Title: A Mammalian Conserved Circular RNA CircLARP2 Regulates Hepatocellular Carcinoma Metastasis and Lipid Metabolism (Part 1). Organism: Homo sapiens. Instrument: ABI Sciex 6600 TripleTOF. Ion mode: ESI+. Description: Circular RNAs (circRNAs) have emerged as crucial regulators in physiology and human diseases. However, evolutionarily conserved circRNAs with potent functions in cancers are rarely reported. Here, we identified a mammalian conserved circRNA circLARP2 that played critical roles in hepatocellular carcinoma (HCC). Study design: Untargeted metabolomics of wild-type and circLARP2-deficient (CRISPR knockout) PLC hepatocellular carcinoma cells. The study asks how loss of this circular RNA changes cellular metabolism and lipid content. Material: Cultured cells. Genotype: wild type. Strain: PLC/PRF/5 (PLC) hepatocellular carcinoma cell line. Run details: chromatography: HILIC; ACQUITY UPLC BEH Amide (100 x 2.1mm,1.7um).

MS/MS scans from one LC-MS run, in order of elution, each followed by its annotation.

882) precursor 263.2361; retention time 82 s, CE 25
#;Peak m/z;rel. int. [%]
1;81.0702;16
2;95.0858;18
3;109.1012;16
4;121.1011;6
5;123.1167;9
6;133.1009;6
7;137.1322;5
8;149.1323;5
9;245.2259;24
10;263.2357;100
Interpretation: Ion formula C18H31O+; adduct and structure open. Class: Fatty Acyls. Estimated probability 1.00.
Assigned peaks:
- m/z 263.2357 C18H31O+ (precursor)
- m/z 245.2259 C18H29+ loss of H2O
- m/z 149.1323 C11H17+ loss of C7H14O
- m/z 137.1322 C10H17+ loss of C8H14O
- m/z 133.1009 C10H13+ loss of C8H18O
- m/z 123.1167 C9H15+ loss of C9H16O
- m/z 121.1011 C9H13+ loss of C9H18O
- m/z 109.1012 C8H13+ loss of C10H18O
- m/z 95.0858 C7H11+ loss of C11H20O
- m/z 81.0702 C6H9+ loss of C12H22O

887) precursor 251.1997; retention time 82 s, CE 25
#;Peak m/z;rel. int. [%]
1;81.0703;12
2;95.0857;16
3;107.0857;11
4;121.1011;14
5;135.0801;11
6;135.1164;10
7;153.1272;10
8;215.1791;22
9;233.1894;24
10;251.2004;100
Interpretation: Ion formula C16H27O2+; adduct and structure open. Estimated probability 1.00.
Assigned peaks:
- m/z 251.2004 C16H27O2+ (precursor)
- m/z 233.1894 C16H25O+ loss of H2O
- m/z 215.1791 C16H23+ loss of 2 H2O
- m/z 153.1272 C10H17O+ loss of C6H10O
- m/z 135.1164 C10H15+ loss of C6H12O2
- m/z 135.0801 C9H11O+ loss of C7H16O
- m/z 121.1011 C9H13+ loss of C7H14O2
- m/z 107.0857 C8H11+ loss of C8H16O2
- m/z 95.0857 C7H11+ loss of C9H16O2
- m/z 81.0703 C6H9+ loss of C10H18O2

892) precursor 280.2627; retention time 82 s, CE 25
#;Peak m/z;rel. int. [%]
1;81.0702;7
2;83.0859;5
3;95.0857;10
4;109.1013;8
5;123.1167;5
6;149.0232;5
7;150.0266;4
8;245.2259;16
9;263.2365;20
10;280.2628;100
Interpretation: Ion formula C18H34NO+; adduct and structure open. May be an in-source fragment. Estimated probability 1.00.
Assigned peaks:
- m/z 280.2628 C18H34NO+ (precursor)
- m/z 263.2365 C18H31O+ loss of NH3
- m/z 245.2259 C18H29+ loss of H2O + NH3
- m/z 123.1167 C9H15+ loss of C9H19NO
- m/z 109.1013 C8H13+ loss of C10H21NO
- m/z 95.0857 C7H11+ loss of C11H23NO
- m/z 83.0859 C6H11+ loss of C12H23NO
- m/z 81.0702 C6H9+ loss of C12H25NO

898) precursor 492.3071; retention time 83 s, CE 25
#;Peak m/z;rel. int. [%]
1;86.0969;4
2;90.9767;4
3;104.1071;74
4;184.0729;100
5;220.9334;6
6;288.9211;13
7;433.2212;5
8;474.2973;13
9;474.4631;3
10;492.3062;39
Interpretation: Level 3: LPC 16:2 | C24H46NO7P | [M+H]+. Double-bond position and branching are not determined.
Assigned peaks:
- m/z 492.3062 C24H47NO7P+ (precursor)
- m/z 474.2973 C24H45NO6P+ loss of H2O
- m/z 184.0729 C5H15NO4P+
- m/z 104.1071 C5H14NO+
- m/z 86.0969 C5H12N+

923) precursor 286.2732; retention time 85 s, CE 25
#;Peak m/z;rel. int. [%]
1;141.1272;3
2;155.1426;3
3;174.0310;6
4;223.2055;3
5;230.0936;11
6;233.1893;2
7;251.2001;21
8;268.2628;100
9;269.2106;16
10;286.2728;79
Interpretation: Ion C17H36NO2+, likely [M+H]+ of C17H35NO2; structure open. Estimated probability 0.94.
Assigned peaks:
- m/z 286.2728 C17H36NO2+ (precursor)
- m/z 268.2628 C17H34NO+ loss of H2O

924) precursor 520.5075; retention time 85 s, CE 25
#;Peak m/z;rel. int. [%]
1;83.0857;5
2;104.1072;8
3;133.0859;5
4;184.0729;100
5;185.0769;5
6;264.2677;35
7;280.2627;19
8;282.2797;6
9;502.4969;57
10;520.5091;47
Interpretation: Level 3: Cer 18:1;O2/16:0 | C34H67NO3 | [M+H-H2O]+.
Assigned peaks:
- m/z 520.5091 C34H66NO2+ (precursor)
- m/z 502.4969 C34H64NO+ loss of H2O
- m/z 282.2797 C18H36NO+
- m/z 280.2627 C18H34NO+
- m/z 264.2677 C18H34N+
- m/z 83.0857 C6H11+

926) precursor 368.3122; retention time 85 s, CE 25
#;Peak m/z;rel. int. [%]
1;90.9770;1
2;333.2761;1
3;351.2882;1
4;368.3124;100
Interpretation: Ion formula C20H43NNaO3+; adduct and structure open. This ion alone may not settle the call. Estimated probability 0.90.
Assigned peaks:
- m/z 368.3124 C20H43NNaO3+ (precursor)
- m/z 351.2882 C20H40NaO3+ loss of NH3

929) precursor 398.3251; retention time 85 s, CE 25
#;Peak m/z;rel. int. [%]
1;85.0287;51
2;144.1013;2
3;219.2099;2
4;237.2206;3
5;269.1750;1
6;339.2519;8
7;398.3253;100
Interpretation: [M+H]+ of CAR 16:1, C23H43NO4 (rule-based lipid annotation).
Assigned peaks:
- m/z 398.3253 C23H44NO4+ (precursor)
- m/z 237.2206 C16H29O+ loss of C7H15NO3
- m/z 85.0287 C4H5O2+

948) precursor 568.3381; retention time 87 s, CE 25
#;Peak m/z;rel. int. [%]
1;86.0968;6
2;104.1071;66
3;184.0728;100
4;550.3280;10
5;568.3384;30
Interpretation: Fragments are those of a lysophosphatidylcholine. Mass fits LPC 22:6, C30H50NO7P, as [M+H]+. The chain is known only by its carbons and double bonds.
Assigned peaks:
- m/z 568.3384 C30H51NO7P+ (precursor)
- m/z 550.3280 C30H49NO6P+ loss of H2O
- m/z 184.0728 C5H15NO4P+
- m/z 104.1071 C5H14NO+
- m/z 86.0968 C5H12N+

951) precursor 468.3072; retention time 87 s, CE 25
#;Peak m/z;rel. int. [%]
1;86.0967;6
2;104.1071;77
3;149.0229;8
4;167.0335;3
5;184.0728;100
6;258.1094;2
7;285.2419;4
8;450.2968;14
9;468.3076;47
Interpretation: Level 3: LPC 14:0 | C22H46NO7P | [M+H]+.
Assigned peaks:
- m/z 468.3076 C22H47NO7P+ (precursor)
- m/z 450.2968 C22H45NO6P+ loss of H2O
- m/z 184.0728 C5H15NO4P+
- m/z 149.0229 C8H5O3+
- m/z 104.1071 C5H14NO+
- m/z 86.0967 C5H12N+

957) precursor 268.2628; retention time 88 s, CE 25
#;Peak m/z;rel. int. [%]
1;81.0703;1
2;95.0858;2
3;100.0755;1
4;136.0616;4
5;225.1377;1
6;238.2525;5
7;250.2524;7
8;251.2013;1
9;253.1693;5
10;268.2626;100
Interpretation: Ion formula C17H34NO+; adduct and structure open. Estimated probability 1.00.
Assigned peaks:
- m/z 268.2626 C17H34NO+ (precursor)
- m/z 250.2524 C17H32N+ loss of H2O
- m/z 238.2525 C16H32N+ loss of CH2O
- m/z 100.0755 C5H10NO+ loss of C12H24
- m/z 95.0858 C7H11+ loss of C10H23NO
- m/z 81.0703 C6H9+ loss of C11H25NO

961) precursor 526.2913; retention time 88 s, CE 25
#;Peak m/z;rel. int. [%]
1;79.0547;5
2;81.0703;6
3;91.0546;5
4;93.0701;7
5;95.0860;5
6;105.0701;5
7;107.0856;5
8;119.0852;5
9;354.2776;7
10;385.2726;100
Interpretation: Level 3: LPE 22:6 | C27H44NO7P | [M+H]+.
Assigned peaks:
- m/z 119.0852 C9H11+
- m/z 107.0856 C8H11+
- m/z 105.0701 C8H9+
- m/z 95.0860 C7H11+
- m/z 93.0701 C7H9+
- m/z 91.0546 C7H7+
- m/z 81.0703 C6H9+
- m/z 79.0547 C6H7+

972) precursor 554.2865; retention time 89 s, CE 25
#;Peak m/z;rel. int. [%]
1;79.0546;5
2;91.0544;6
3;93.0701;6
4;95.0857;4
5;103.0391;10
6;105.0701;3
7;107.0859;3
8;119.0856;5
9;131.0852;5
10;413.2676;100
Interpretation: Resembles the [M+H]+ spectrum of LPE 22:6 (m/z 526.2928); the precursor differs by +CO. That gives C28H44NO8P ([M+H]+). The formula is firmer than the structure.
Assigned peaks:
- m/z 131.0852 C10H11+
- m/z 119.0856 C9H11+
- m/z 107.0859 C8H11+
- m/z 105.0701 C8H9+
- m/z 95.0857 C7H11+
- m/z 93.0701 C7H9+
- m/z 91.0544 C7H7+

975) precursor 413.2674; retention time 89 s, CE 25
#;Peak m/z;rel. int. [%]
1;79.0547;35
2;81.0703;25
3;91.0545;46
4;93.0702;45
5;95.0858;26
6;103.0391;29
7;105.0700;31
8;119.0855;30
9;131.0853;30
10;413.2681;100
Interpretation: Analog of Bufalin (CC12CCC(O)CC1CCC1C2CCC2(C)C(c3ccc(=O)oc3)CCC12O); mass difference +26.0157, +C2H2. Likely C26H36O4, observed as [M+H]+. Most simply C2H2 more (two carbons and a double bond), position undetermined. The scaffold is a hypothesis. Co-elutes with 972, which gives this ion as a fragment: possibly formed in the source.
Assigned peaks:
- m/z 413.2681 C26H37O4+ (precursor)
- m/z 131.0853 C10H11+
- m/z 119.0855 C9H11+
- m/z 105.0700 C8H9+
- m/z 95.0858 C7H11+
- m/z 93.0702 C7H9+
- m/z 91.0545 C7H7+
- m/z 81.0703 C6H9+
- m/z 79.0547 C6H7+

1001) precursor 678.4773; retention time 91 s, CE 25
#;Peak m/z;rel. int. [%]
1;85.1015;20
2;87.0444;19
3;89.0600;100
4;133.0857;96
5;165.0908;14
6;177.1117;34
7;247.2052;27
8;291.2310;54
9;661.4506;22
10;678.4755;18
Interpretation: Ion formula C35H68NO11+; adduct and structure open. Class: Phenol ethers. Estimated probability 0.99.
Assigned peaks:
- m/z 678.4755 C35H68NO11+ (precursor)
- m/z 661.4506 C35H65O11+ loss of NH3
- m/z 291.2310 C19H31O2+
- m/z 247.2052 C17H27O+
- m/z 177.1117 C8H17O4+
- m/z 165.0908 C10H13O2+
- m/z 133.0857 C6H13O3+
- m/z 89.0600 C4H9O2+
- m/z 87.0444 C4H7O2+
- m/z 85.1015 C6H13+

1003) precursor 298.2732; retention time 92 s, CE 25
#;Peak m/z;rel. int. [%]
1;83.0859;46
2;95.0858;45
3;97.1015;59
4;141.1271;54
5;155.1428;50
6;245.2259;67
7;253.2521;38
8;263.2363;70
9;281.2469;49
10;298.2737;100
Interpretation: Ion formula C18H36NO2+; adduct and structure open. Estimated probability 1.00.
Assigned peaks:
- m/z 298.2737 C18H36NO2+ (precursor)
- m/z 281.2469 C18H33O2+ loss of NH3
- m/z 263.2363 C18H31O+ loss of H2O + NH3
- m/z 253.2521 C17H33O+ loss of CH3NO
- m/z 245.2259 C18H29+ loss of 2 H2O + NH3
- m/z 155.1428 C10H19O+ loss of C8H17NO
- m/z 141.1271 C9H17O+ loss of C9H19NO
- m/z 97.1015 C7H13+
- m/z 95.0858 C7H11+
- m/z 83.0859 C6H11+

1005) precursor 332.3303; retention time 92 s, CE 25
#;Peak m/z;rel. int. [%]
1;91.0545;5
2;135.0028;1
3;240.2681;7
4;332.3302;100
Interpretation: [M]+ of C23H42N: Benzyl-dimethyl-tetradecylammonium, CCCCCCCCCCCCCC[N+](C)(C)Cc1ccccc1, or an isomer much like it. Class: Benzene and substituted derivatives. Estimated probability 0.92.
Structure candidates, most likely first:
- 0.48 Benzyl-dimethyl-tetradecylammonium, CCCCCCCCCCCCCC[N+](C)(C)Cc1ccccc1 as [M]+
- 0.07 N-benzyl-14-methylpentadecan-1-amine, CC(C)CCCCCCCCCCCCCNCc1ccccc1 as [M+H]+
- 0.06 N-benzylhexadecan-1-amine, CCCCCCCCCCCCCCCCNCc1ccccc1 as [M+H]+
- 0.39 not listed
Assigned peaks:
- m/z 332.3302 C23H42N+ (precursor)
- m/z 240.2681 C16H34N+ loss of C7H8
- m/z 91.0545 C7H7+

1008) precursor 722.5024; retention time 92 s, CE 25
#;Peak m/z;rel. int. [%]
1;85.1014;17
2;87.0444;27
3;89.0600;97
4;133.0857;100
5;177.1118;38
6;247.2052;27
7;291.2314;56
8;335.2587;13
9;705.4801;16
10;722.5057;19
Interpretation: Ion formula C37H72NO12+; adduct and structure open. Class: Phenol ethers. Estimated probability 0.98.
Assigned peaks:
- m/z 722.5057 C37H72NO12+ (precursor)
- m/z 705.4801 C37H69O12+ loss of NH3
- m/z 335.2587 C21H35O3+
- m/z 291.2314 C19H31O2+
- m/z 247.2052 C17H27O+
- m/z 177.1118 C8H17O4+
- m/z 133.0857 C6H13O3+
- m/z 89.0600 C4H9O2+
- m/z 87.0444 C4H7O2+
- m/z 85.1014 C6H13+

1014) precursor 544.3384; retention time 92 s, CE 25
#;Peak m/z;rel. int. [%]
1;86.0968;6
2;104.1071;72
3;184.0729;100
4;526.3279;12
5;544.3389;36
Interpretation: Level 3: LPC 20:4 | C28H50NO7P | [M+H]+. Double-bond position and branching are not determined.
Assigned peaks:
- m/z 544.3389 C28H51NO7P+ (precursor)
- m/z 526.3279 C28H49NO6P+ loss of H2O
- m/z 184.0729 C5H15NO4P+
- m/z 104.1071 C5H14NO+
- m/z 86.0968 C5H12N+

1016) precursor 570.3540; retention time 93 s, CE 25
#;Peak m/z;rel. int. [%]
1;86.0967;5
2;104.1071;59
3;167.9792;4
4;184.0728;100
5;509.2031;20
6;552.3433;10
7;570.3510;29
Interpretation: lysophosphatidylcholine; LPC 22:5; C30H52NO7P; [M+H]+.
Assigned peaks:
- m/z 570.3510 C30H53NO7P+ (precursor)
- m/z 552.3433 C30H51NO6P+ loss of H2O
- m/z 184.0728 C5H15NO4P+
- m/z 104.1071 C5H14NO+
- m/z 86.0967 C5H12N+

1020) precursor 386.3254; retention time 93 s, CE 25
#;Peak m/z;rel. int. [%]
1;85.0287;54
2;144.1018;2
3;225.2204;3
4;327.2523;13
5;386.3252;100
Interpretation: acylcarnitine; CAR 15:0; C22H43NO4; [M+H]+.
Assigned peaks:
- m/z 386.3252 C22H44NO4+ (precursor)
- m/z 327.2523 C19H35O4+ loss of C3H9N
- m/z 225.2204 C15H29O+ loss of C7H15NO3
- m/z 85.0287 C4H5O2+

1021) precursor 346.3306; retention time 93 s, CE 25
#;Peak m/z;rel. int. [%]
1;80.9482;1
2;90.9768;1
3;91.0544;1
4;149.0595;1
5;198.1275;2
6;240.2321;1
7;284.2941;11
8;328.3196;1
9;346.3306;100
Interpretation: Ion formula C20H44NO3+; adduct and structure open. Estimated probability 0.92.
Structure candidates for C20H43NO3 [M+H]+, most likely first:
- 0.38 2-[2-(2-hydroxyethoxy)ethyl-tetradecylamino]ethanol, CCCCCCCCCCCCCCN(CCO)CCOCCO
- 0.62 not listed
Assigned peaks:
- m/z 346.3306 C20H44NO3+ (precursor)
- m/z 284.2941 C18H38NO+ loss of C2H6O2
- m/z 91.0544 C7H7+

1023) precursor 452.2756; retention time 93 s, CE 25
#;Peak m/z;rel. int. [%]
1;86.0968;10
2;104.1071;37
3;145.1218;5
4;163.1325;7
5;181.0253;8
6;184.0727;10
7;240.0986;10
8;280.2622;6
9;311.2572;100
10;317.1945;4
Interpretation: Ion formula C21H43NO7P+; adduct and structure open. Class: Glycerophospholipids. Estimated probability 1.00.
Assigned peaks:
- m/z 311.2572 C19H35O3+ loss of C2H8NO4P
- m/z 184.0727 C5H15NO4P+
- m/z 181.0253 C5H10O5P+
- m/z 163.1325 C8H19O3+
- m/z 145.1218 C8H17O2+
- m/z 104.1071 C5H14NO+
- m/z 86.0968 C5H12N+

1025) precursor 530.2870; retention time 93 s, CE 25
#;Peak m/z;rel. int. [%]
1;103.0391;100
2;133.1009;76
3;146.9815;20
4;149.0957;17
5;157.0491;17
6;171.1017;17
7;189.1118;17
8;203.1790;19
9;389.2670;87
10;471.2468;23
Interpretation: Ion formula C26H45NO8P+; adduct and structure open. Class: Glycerophospholipids. Estimated probability 0.98.
Assigned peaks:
- m/z 203.1790 C15H23+
- m/z 189.1118 C9H17O4+
- m/z 171.1017 C9H15O3+
- m/z 157.0491 C7H9O4+
- m/z 149.0957 C10H13O+
- m/z 133.1009 C10H13+
- m/z 103.0391 C4H7O3+

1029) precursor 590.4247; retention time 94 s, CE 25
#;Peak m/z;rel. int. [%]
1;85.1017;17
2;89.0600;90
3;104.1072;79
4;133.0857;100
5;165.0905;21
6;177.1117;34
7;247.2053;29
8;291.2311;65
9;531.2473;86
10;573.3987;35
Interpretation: Ion formula C31H60NO9+; adduct and structure open. Class: Phenol ethers. Estimated probability 0.98.
Assigned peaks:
- m/z 573.3987 C31H57O9+ loss of NH3
- m/z 291.2311 C19H31O2+
- m/z 247.2053 C17H27O+
- m/z 165.0905 C10H13O2+
- m/z 85.1017 C6H13+

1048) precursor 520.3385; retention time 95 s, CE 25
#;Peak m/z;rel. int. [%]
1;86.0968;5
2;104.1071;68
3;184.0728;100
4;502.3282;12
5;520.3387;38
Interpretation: Lipid: LPC 18:2 (C26H50NO7P, [M+H]+).
Assigned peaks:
- m/z 520.3387 C26H51NO7P+ (precursor)
- m/z 502.3282 C26H49NO6P+ loss of H2O
- m/z 184.0728 C5H15NO4P+
- m/z 104.1071 C5H14NO+
- m/z 86.0968 C5H12N+

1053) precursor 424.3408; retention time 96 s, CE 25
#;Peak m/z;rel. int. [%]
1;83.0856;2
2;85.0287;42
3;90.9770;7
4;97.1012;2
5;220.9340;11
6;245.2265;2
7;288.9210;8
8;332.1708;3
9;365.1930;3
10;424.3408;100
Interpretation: acylcarnitine; CAR 18:2; C25H45NO4; [M+H]+.
Assigned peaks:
- m/z 424.3408 C25H46NO4+ (precursor)
- m/z 245.2265 C18H29+ loss of C7H17NO4
- m/z 97.1012 C7H13+
- m/z 85.0287 C4H5O2+
- m/z 83.0856 C6H11+

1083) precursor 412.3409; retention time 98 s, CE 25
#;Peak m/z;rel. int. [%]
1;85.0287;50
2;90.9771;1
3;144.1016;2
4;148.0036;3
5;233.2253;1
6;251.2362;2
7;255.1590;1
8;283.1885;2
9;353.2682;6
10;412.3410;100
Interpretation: [M+H]+ of CAR 17:1, C24H45NO4 (rule-based lipid annotation).
Assigned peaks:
- m/z 412.3410 C24H46NO4+ (precursor)
- m/z 353.2682 C21H37O4+ loss of C3H9N
- m/z 251.2362 C17H31O+ loss of C7H15NO3
- m/z 85.0287 C4H5O2+

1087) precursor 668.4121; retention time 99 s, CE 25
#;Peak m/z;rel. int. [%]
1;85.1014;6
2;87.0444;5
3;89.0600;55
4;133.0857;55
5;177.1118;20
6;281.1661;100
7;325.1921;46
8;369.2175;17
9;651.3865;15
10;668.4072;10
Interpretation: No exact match. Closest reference: Nonoxynol-9, CCCCCCCCCc1ccc(OCCOCCOCCOCCOCCOCCOCCOCCOCCO)cc1 ([M+NH4]+ 634.4525), shifted by +33.9610 (+Cl -H). Formula C33H59ClO10, [M+NH4]+. The formula is firmer than the structure.
Assigned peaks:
- m/z 668.4072 C33H63ClNO10+ (precursor)
- m/z 651.3865 C33H60ClO10+ loss of NH3
- m/z 325.1921 C19H30ClO2+
- m/z 281.1661 C17H26ClO+
- m/z 177.1118 C8H17O4+
- m/z 133.0857 C6H13O3+
- m/z 89.0600 C4H9O2+
- m/z 87.0444 C4H7O2+
- m/z 85.1014 C6H13+

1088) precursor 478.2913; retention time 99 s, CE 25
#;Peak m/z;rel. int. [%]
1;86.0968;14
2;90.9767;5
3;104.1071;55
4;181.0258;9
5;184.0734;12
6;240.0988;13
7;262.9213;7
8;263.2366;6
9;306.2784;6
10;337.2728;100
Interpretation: Ion formula C23H45NO7P+; adduct and structure open. Class: Glycerophospholipids. Estimated probability 1.00.
Assigned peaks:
- m/z 337.2728 C21H37O3+ loss of C2H8NO4P
- m/z 306.2784 C20H36NO+ loss of C3H9O6P
- m/z 263.2366 C18H31O+
- m/z 240.0988 C8H19NO5P+
- m/z 184.0734 C5H15NO4P+
- m/z 181.0258 C5H10O5P+
- m/z 104.1071 C5H14NO+
- m/z 86.0968 C5H12N+

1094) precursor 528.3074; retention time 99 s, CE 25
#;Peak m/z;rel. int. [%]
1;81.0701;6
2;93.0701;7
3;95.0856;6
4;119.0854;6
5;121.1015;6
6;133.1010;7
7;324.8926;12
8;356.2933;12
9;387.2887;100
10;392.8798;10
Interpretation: Lipid: LPE 22:5 (C27H46NO7P, [M+H]+).
Assigned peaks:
- m/z 387.2887 C25H39O3+ loss of C2H8NO4P
- m/z 133.1010 C10H13+
- m/z 121.1015 C9H13+
- m/z 119.0854 C9H11+
- m/z 95.0856 C7H11+
- m/z 93.0701 C7H9+
- m/z 81.0701 C6H9+

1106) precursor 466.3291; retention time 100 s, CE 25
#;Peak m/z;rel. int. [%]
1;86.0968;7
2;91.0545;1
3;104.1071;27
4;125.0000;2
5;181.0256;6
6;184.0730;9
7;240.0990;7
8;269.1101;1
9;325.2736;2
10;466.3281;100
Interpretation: Ion C23H49NO6P+, likely [M+H]+ of C23H48NO6P; structure open. Class: Glycerophospholipids. Estimated probability 0.98.
Assigned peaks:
- m/z 466.3281 C23H49NO6P+ (precursor)
- m/z 325.2736 C20H37O3+ loss of C3H12NO3P
- m/z 240.0990 C8H19NO5P+
- m/z 184.0730 C5H15NO4P+
- m/z 181.0256 C5H10O5P+
- m/z 125.0000 C2H6O4P+
- m/z 104.1071 C5H14NO+
- m/z 91.0545 C7H7+
- m/z 86.0968 C5H12N+

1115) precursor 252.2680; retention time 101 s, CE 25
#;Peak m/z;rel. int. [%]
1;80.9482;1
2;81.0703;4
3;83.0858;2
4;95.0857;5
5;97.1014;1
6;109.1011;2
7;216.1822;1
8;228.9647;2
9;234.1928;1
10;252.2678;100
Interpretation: Ion formula C17H34N+; adduct and structure open. Estimated probability 0.99.
Assigned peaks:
- m/z 252.2678 C17H34N+ (precursor)
- m/z 109.1011 C8H13+ loss of C9H21N
- m/z 97.1014 C7H13+ loss of C10H21N
- m/z 95.0857 C7H11+ loss of C10H23N
- m/z 83.0858 C6H11+ loss of C11H23N
- m/z 81.0703 C6H9+ loss of C11H25N

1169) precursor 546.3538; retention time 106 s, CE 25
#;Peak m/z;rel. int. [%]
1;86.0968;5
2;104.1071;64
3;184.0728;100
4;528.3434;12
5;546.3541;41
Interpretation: lysophosphatidylcholine; LPC 20:3; C28H52NO7P; [M+H]+.
Assigned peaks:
- m/z 546.3541 C28H53NO7P+ (precursor)
- m/z 528.3434 C28H51NO6P+ loss of H2O
- m/z 184.0728 C5H15NO4P+
- m/z 104.1071 C5H14NO+
- m/z 86.0968 C5H12N+

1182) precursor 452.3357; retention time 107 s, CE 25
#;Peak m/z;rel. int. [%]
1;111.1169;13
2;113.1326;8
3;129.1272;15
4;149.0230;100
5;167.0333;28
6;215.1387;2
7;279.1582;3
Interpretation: Ion C26H46NO5+, likely [M+NH4]+ of C26H42O5; structure open. Estimated probability 0.97.
Assigned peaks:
- m/z 167.0333 C8H7O4+
- m/z 149.0230 C8H5O3+
- m/z 129.1272 C8H17O+
- m/z 113.1326 C8H17+
- m/z 111.1169 C8H15+

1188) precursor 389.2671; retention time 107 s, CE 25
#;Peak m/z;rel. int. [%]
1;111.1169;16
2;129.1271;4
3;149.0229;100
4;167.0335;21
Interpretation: Ion formula C24H37O4+; adduct and structure open. Class: Benzene and substituted derivatives. Estimated probability 0.99.
Structure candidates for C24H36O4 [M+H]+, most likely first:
- 0.08 2-O-(2-cyclohexylethyl) 1-O-octyl benzene-1,2-dicarboxylate, CCCCCCCCOC(=O)c1ccccc1C(=O)OCCC1CCCCC1
- 0.06 2-O-(2-ethylcyclohexyl) 1-O-octyl benzene-1,2-dicarboxylate, CCCCCCCCOC(=O)c1ccccc1C(=O)OC1CCCCC1CC
- 0.06 CCCCC(CC)COC(=O)c1ccccc1C(=O)OCCC1CCCCC1
- 0.80 not listed
Assigned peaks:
- m/z 167.0335 C8H7O4+
- m/z 149.0229 C8H5O3+
- m/z 111.1169 C8H15+

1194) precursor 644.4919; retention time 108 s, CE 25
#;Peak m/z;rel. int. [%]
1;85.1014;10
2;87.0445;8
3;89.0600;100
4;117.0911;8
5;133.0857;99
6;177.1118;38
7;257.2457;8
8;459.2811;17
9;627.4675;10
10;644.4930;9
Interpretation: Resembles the [M+NH4]+ spectrum of Polidocanol (CCCCCCCCCCCCOCCOCCOCCOCCOCCOCCOCCOCCOCCO, m/z 600.4681); the precursor differs by +C2H4O. Likely C32H66O11, observed as [M+NH4]+. The scaffold is a hypothesis.
Assigned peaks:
- m/z 644.4930 C32H70NO11+ (precursor)
- m/z 627.4675 C32H67O11+ loss of NH3
- m/z 459.2811 C20H43O11+ loss of C12H27N
- m/z 177.1118 C8H17O4+
- m/z 133.0857 C6H13O3+
- m/z 117.0911 C6H13O2+
- m/z 89.0600 C4H9O2+
- m/z 87.0445 C4H7O2+
- m/z 85.1014 C6H13+

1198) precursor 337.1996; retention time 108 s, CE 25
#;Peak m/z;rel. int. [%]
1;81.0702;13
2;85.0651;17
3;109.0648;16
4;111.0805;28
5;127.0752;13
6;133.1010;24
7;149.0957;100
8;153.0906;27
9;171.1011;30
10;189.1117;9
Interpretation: Ion formula C19H29O5+; adduct and structure open. May be an in-source fragment. Estimated probability 0.99.
Assigned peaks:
- m/z 189.1117 C9H17O4+ loss of C10H12O
- m/z 171.1011 C9H15O3+ loss of C10H14O2
- m/z 153.0906 C9H13O2+ loss of C10H16O3
- m/z 149.0957 C10H13O+ loss of C9H16O4
- m/z 133.1010 C10H13+
- m/z 127.0752 C7H11O2+
- m/z 111.0805 C7H11O+
- m/z 109.0648 C7H9O+
- m/z 85.0651 C5H9O+
- m/z 81.0702 C6H9+
